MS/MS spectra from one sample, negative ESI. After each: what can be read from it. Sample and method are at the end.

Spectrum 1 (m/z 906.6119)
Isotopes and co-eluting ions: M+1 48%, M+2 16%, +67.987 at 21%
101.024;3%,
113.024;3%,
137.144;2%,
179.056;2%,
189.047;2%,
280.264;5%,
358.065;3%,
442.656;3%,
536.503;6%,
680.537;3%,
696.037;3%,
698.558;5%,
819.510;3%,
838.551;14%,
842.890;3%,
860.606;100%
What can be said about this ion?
Ion formula C47H88NO15-; adduct and structure open. tR 383 s. CE 35.
Peak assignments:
860.606: C46H86NO13- (loss of CH2O2)
838.551: C42H80NO15- (loss of C5H8)
536.503: C34H66NO3-
280.264: C18H34NO-

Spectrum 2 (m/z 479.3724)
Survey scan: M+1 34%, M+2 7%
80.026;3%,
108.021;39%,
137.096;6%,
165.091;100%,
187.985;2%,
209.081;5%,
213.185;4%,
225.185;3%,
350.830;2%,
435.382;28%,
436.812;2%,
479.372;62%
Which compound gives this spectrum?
Ion C29H51O5-, likely [M-H]- of C29H52O5; structure open. tR 331 s. CE 35.
Peak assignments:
479.372: C29H51O5- precursor
435.382: C28H51O3- (loss of CO2)
213.185: C13H25O2-
209.081: C11H13O4-
165.091: C10H13O2-
137.096: C9H13O-
108.021: C6H4O2-•

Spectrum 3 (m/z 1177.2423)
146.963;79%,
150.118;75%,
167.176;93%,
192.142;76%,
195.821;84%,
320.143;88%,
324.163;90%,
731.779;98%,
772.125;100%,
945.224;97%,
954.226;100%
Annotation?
No confident match or formula. tR 383 s. CE 35.

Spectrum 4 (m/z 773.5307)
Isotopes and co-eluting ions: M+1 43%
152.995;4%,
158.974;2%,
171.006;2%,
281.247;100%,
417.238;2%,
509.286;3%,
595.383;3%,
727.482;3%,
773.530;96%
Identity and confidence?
Head-group and chain ions give phosphatidylglycerol (or its isomer BMP): PG 18:1_18:1, C42H79O10P, [M-H]-. Chain lengths come from the fragments; sn-positions and double-bond positions are open. tR 366 s. CE 35.
Peak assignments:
773.530: C42H78O10P- precursor
281.247: C18H33O2-

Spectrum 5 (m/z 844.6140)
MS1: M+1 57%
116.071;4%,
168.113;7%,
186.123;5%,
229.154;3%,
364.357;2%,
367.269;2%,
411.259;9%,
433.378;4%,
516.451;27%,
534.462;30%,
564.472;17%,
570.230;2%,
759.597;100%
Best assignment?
No annotation. tR 376 s. CE 35.

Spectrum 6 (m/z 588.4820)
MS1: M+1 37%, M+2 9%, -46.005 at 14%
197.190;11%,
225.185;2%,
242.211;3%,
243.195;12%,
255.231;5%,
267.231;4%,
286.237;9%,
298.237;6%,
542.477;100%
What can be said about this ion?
Ion formula C33H66NO7-; adduct and structure open. tR 343 s. CE 35.
Peak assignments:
542.477: C32H64NO5- (loss of CH2O2)
298.237: C17H32NO3-
286.237: C16H32NO3-
255.231: C16H31O2-
243.195: C14H27O3-
197.190: C13H25O-

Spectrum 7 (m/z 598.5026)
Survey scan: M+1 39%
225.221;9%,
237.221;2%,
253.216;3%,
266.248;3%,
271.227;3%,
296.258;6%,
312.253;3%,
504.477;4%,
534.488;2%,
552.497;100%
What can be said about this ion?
Ion formula C35H68NO6-; adduct and structure open. Likely class: Sphingolipids. tR 438 s. CE 35.
Peak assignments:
552.497: C34H66NO4- (loss of CH2O2)
504.477: C33H62NO2- (loss of C2H6O4)
296.258: C18H34NO2-
225.221: C15H29O-

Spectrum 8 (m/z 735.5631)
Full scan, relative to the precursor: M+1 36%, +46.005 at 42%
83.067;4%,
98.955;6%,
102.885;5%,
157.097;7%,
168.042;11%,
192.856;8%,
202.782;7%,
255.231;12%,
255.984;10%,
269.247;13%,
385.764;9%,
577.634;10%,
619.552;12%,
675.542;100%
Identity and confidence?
Level 3: SM 33:0;O2 | C38H79N2O6P | [M+HCOO]-. tR 377 s. CE 35.
Peak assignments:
675.542: C37H76N2O6P- (loss of C2H4O2)
619.552: C35H76N2O4P-
269.247: C17H33O2-
255.231: C16H31O2-
168.042: C4H11NO4P-
157.097: C7H13N2O2-

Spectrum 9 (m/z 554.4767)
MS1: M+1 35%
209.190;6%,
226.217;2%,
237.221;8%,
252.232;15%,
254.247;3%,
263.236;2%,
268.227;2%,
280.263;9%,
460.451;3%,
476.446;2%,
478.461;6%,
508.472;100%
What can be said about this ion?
Ion formula C33H64NO5-; adduct and structure open. tR 407 s. CE 35.
Peak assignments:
508.472: C32H62NO3- (loss of CH2O2)
478.461: C31H60NO2- (loss of C2H4O3)
280.263: C18H34NO-
252.232: C16H30NO-
237.221: C16H29O-
209.190: C14H25O-

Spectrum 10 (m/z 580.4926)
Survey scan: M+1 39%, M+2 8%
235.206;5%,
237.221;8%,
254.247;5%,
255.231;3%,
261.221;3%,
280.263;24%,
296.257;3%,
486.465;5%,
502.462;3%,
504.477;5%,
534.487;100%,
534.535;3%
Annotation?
Ion formula C35H66NO5-; adduct and structure open. tR 412 s. CE 35.
Peak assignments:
534.487: C34H64NO3- (loss of CH2O2)
504.477: C33H62NO2- (loss of C2H4O3)
486.465: C33H60NO- (loss of C2H6O4)
280.263: C18H34NO-
254.247: C16H32NO-
237.221: C16H29O-
235.206: C16H27O-

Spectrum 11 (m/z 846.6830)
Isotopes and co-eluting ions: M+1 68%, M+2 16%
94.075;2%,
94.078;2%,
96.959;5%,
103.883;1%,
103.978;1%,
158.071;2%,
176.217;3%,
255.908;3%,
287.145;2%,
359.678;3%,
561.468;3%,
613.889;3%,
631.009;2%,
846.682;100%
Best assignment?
Not annotated. tR 340 s. CE 35.

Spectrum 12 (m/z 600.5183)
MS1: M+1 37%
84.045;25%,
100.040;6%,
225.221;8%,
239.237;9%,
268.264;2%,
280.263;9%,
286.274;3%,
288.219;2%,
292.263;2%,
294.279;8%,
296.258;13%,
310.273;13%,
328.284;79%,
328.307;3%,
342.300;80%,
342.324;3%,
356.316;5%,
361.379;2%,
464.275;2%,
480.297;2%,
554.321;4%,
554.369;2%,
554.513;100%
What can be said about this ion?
Ion formula C35H70NO6-; adduct and structure open. tR 406 s. CE 35.
Peak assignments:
554.513: C34H68NO4- (loss of CH2O2)
356.316: C21H42NO3-
342.300: C20H40NO3-
328.284: C19H38NO3-
310.273: C19H36NO2-
296.258: C18H34NO2-
294.279: C19H36NO-
280.263: C18H34NO-
239.237: C16H31O-
225.221: C15H29O-
100.040: C4H6NO2-
84.045: C4H6NO-

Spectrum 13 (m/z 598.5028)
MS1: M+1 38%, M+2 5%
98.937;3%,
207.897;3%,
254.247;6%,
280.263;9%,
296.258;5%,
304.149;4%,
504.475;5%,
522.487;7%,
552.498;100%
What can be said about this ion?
Ion formula C35H68NO6-; adduct and structure open. tR 364 s. CE 35.
Peak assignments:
552.498: C34H66NO4- (loss of CH2O2)
522.487: C33H64NO3- (loss of C2H4O3)
504.475: C33H62NO2- (loss of C2H6O4)
296.258: C18H34NO2-
280.263: C18H34NO-
254.247: C16H32NO-

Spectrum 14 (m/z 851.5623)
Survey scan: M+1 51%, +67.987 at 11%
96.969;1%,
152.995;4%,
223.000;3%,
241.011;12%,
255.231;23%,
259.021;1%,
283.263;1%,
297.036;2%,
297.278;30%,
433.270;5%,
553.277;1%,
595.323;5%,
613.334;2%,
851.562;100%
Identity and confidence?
Head-group and chain ions give phosphatidylinositol: PI 16:0_19:0, C44H85O13P, [M-H]-. Branching and the place of the chain on the backbone are not determined. tR 422 s. CE 35.
Peak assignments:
851.562: C44H84O13P- precursor
613.334: C28H54O12P-
595.323: C28H52O11P-
433.270: C22H42O6P-
297.278: C19H37O2-
297.036: C9H14O9P-
255.231: C16H31O2-
241.011: C6H10O8P-
223.000: C6H8O7P-
152.995: C3H6O5P-

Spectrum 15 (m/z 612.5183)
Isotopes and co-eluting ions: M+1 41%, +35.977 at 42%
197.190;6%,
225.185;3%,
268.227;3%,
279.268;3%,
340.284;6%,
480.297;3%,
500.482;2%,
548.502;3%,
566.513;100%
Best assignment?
Ion formula C36H70NO6-; adduct and structure open. tR 422 s. CE 35.
Peak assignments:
566.513: C35H68NO4- (loss of CH2O2)
340.284: C20H38NO3-
197.190: C13H25O-

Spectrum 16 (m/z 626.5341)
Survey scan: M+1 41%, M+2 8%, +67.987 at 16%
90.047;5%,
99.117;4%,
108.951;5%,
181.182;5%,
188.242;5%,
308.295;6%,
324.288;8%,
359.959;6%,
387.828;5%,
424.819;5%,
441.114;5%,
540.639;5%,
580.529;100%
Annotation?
Ion formula C37H72NO6-; adduct and structure open. tR 430 s. CE 35.
Peak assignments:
580.529: C36H70NO4- (loss of CH2O2)
324.288: C20H38NO2-
308.295: C20H38NO-
99.117: C7H15-

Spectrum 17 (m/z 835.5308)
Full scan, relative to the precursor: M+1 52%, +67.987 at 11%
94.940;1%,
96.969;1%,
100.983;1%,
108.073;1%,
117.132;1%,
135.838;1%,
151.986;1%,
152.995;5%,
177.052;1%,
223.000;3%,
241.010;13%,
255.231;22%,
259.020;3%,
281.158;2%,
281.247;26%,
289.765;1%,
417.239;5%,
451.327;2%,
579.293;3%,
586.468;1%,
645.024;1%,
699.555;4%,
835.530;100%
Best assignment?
[M-H]- of PI 16:0_18:1, C43H81O13P (rule-based lipid annotation). tR 351 s. CE 35.
Peak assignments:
835.530: C43H80O13P- precursor
579.293: C27H48O11P-
417.239: C21H38O6P-
281.247: C18H33O2-
259.020: C6H12O9P-
255.231: C16H31O2-
241.010: C6H10O8P-
223.000: C6H8O7P-
152.995: C3H6O5P-
96.969: H2O4P-

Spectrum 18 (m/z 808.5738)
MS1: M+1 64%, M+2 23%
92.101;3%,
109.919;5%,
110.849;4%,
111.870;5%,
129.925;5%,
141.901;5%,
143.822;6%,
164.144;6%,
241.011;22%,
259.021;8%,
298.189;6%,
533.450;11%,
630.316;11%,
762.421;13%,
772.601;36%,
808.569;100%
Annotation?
Unassigned. tR 347 s. CE 35.

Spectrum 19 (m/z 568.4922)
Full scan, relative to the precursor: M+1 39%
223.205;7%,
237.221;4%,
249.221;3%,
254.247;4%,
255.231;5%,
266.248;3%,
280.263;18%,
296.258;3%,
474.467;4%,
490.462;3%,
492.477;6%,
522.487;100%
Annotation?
Ion formula C34H66NO5-; adduct and structure open. tR 437 s. CE 35.
Peak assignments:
522.487: C33H64NO3- (loss of CH2O2)
492.477: C32H62NO2- (loss of C2H4O3)
280.263: C18H34NO-
255.231: C16H31O2-
223.205: C15H27O-

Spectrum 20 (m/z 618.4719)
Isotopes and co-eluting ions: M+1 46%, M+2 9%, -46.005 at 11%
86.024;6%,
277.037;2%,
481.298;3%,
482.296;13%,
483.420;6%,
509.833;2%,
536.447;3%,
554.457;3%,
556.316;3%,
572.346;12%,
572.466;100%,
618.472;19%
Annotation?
Ion formula C37H64NO6-; adduct and structure open. tR 419 s. CE 35.
Peak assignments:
618.472: C37H64NO6- precursor
572.466: C36H62NO4- (loss of CH2O2)
86.024: C3H4NO2-

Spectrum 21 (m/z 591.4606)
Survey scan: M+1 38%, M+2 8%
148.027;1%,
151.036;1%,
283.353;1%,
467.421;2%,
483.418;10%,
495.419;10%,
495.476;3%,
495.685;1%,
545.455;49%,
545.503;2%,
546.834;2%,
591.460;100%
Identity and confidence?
Ion formula C36H63O6-; adduct and structure open. tR 433 s. CE 35.
Peak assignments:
591.460: C36H63O6- precursor
545.455: C35H61O4- (loss of CH2O2)
495.419: C34H55O2- (loss of C2H8O4)
483.418: C33H55O2-

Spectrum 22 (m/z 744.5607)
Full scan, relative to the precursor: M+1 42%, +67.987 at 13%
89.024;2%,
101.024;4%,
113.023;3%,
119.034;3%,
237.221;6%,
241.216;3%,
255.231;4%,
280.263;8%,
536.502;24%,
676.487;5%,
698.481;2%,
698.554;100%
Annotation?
Ion formula C41H78NO10-; adduct and structure open. tR 409 s. CE 35.
Peak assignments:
698.554: C40H76NO8- (loss of CH2O2)
536.502: C34H66NO3-
280.263: C18H34NO-
255.231: C16H31O2-
237.221: C16H29O-

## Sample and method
Organism or sample type: Homo sapiens
Instrument: Obitrap ID-X Tribrid
This injection: method: HILIC, negative ESI, metabolomics; clinical group: deceased body donor; material: tibial bone; time: 872 days post-mortem; decomposition stage: Skeletonised
Dataset: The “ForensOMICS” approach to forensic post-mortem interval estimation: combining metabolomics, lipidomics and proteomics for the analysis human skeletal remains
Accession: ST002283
